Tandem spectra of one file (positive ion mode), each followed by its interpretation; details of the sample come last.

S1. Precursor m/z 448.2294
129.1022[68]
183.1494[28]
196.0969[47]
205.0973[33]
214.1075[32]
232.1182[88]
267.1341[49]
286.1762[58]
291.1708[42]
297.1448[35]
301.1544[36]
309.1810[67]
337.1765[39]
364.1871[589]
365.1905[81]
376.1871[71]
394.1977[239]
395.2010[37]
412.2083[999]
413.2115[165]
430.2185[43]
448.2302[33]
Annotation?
Likely formula C19H33N3O9 ([M+H]+, ion C19H34N3O9+). Likely class: Carboxylic acids and derivatives. (p = 0.96). Observed at 74 s.
Assigned peaks: 448.2302: C19H34N3O9+ (precursor); 430.2185: C19H32N3O8+ loss of H2O; 412.2083: C19H30N3O7+ loss of 2 H2O; 394.1977: C19H28N3O6+ loss of 3 H2O; 376.1871: C19H26N3O5+ loss of H8O4; 364.1871: C18H26N3O5+ loss of CH8O4; 309.1810: C16H25N2O4+ loss of C3H9NO5; 291.1708: C16H23N2O3+ loss of C3H11NO6; 286.1762: C13H24N3O4+ loss of C6H10O5; 267.1341: C13H19N2O4+ loss of C6H15NO5; 232.1182: C10H18NO5+; 196.0969: C10H14NO3+

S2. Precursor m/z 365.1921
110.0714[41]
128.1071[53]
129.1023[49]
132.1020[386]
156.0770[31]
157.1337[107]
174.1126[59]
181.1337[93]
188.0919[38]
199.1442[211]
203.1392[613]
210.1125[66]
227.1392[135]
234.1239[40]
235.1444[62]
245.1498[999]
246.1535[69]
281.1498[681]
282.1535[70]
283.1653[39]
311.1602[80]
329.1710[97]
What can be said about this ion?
Likely formula C15H28N2O8 ([M+H]+, ion C15H29N2O8+). (p = 0.90). Observed at 72 s.
Assigned peaks: 329.1710: C15H25N2O6+ loss of 2 H2O; 311.1602: C15H23N2O5+ loss of 3 H2O; 281.1498: C14H21N2O4+ loss of CH8O4; 245.1498: C11H21N2O4+ loss of C4H8O4; 235.1444: C13H19N2O2+ loss of C2H10O6; 227.1392: C11H19N2O3+ loss of C4H10O5; 203.1392: C9H19N2O3+ loss of C6H10O5; 199.1442: C10H19N2O2+ loss of C5H10O6; 181.1337: C10H17N2O+ loss of C5H12O7; 174.1126: C8H16NO3+ loss of C7H13NO5; 157.1337: C8H17N2O+; 132.1020: C6H14NO2+; 128.1071: C7H14NO+

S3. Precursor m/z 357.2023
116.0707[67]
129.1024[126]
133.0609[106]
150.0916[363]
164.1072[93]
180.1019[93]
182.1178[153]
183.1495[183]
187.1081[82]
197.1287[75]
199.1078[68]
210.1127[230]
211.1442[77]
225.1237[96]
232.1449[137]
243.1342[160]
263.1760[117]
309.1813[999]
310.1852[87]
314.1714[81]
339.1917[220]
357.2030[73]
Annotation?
Precursor ion composition C17H29N2O6+; no structure assigned. Observed at 74 s.
Assigned peaks: 357.2030: C17H29N2O6+ (precursor); 339.1917: C17H27N2O5+ loss of H2O; 309.1813: C16H25N2O4+ loss of CH4O2; 263.1760: C15H23N2O2+ loss of C2H6O4; 243.1342: C11H19N2O4+ loss of C6H10O2; 225.1237: C11H17N2O3+ loss of C6H12O3; 211.1442: C11H19N2O2+ loss of C6H10O4; 210.1127: C11H16NO3+ loss of C6H13NO3; 199.1078: C9H15N2O3+ loss of C8H14O3; 197.1287: C10H17N2O2+ loss of C7H12O4; 187.1081: C8H15N2O3+ loss of C9H14O3; 183.1495: C10H19N2O+ loss of C7H10O5; 182.1178: C10H16NO2+ loss of C7H13NO4; 180.1019: C10H14NO2+ loss of C7H15NO4; 164.1072: C10H14NO+ loss of C7H15NO5; 150.0916: C9H12NO+; 133.0609: C4H9N2O3+; 116.0707: C5H10NO2+

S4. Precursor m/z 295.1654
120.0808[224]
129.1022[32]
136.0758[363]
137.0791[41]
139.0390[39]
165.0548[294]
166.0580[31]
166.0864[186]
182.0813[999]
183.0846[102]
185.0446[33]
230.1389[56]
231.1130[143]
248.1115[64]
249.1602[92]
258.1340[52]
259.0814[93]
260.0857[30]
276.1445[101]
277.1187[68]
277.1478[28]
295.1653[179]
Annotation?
Likely formula C15H22N2O4 ([M+H]+, ion C15H23N2O4+). Likely class: Carboxylic acids and derivatives. (p = 0.96). Observed at 77 s.
Chance of each structure for C15H22N2O4 [M+H]+: H-Leu-Tyr-OH, CC(C)CC(N)C(=O)NC(Cc1ccc(O)cc1)C(=O)O 8%; Ile-Tyr, CCC(C)C(N)C(=O)NC(Cc1ccc(O)cc1)C(=O)O 7%; 2-(6-aminohexanoylamino)-3-(4-hydroxyphenyl)propanoic acid, NCCCCCC(=O)NC(Cc1ccc(O)cc1)C(=O)O 5%; not listed 80%
Assigned peaks: 295.1653: C15H23N2O4+ (precursor); 249.1602: C14H21N2O2+ loss of CH2O2; 231.1130: C13H15N2O2+ loss of C2H8O2; 230.1389: C11H20NO4+ loss of C4H3N; 182.0813: C9H12NO3+ loss of C6H11NO; 166.0864: C9H12NO2+ loss of C6H11NO2; 165.0548: C9H9O3+ loss of C6H14N2O; 136.0758: C8H10NO+ loss of C7H13NO3

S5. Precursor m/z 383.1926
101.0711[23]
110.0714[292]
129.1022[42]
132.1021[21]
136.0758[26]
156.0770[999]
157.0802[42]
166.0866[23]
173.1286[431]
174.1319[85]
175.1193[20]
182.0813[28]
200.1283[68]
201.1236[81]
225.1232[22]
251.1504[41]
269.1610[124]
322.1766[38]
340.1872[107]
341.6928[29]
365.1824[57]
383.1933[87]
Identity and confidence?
Likely formula C17H26N4O6 ([M+H]+, ion C17H27N4O6+). (p = 0.97). Observed at 78 s.
Chance of each structure for C17H26N4O6 [M+H]+: CC(C)CC(NC(=O)CCCC(=O)O)C(=O)NC(Cc1cnc[nH]1)C(=O)O (in silico) 14%; not listed 86%
Assigned peaks: 383.1933: C17H27N4O6+ (precursor); 365.1824: C17H25N4O5+ loss of H2O; 340.1872: C16H26N3O5+ loss of HNCO; 269.1610: C12H21N4O3+ loss of C5H6O3; 251.1504: C12H19N4O2+ loss of C5H8O4; 201.1236: C9H17N2O3+ loss of C8H10N2O3; 200.1283: C10H18NO3+ loss of C7H9N3O3; 173.1286: C8H17N2O2+; 156.0770: C6H10N3O2+; 110.0714: C5H8N3+

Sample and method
Sample origin: Niastella sp. CF465
MS platform: Q Exactive
Preparation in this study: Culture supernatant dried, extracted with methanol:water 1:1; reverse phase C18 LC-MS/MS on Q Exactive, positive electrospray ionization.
Run details: extract: methanol-water (1:1); medium: R2A; material: culture supernatant; strain: Niastella sp. CF465; method: C18 reverse phase, positive mode, Q Exactive
Project: Populus trees 153 microbial isolates
Tags: Populus tree, Plant-microbiome
Accession: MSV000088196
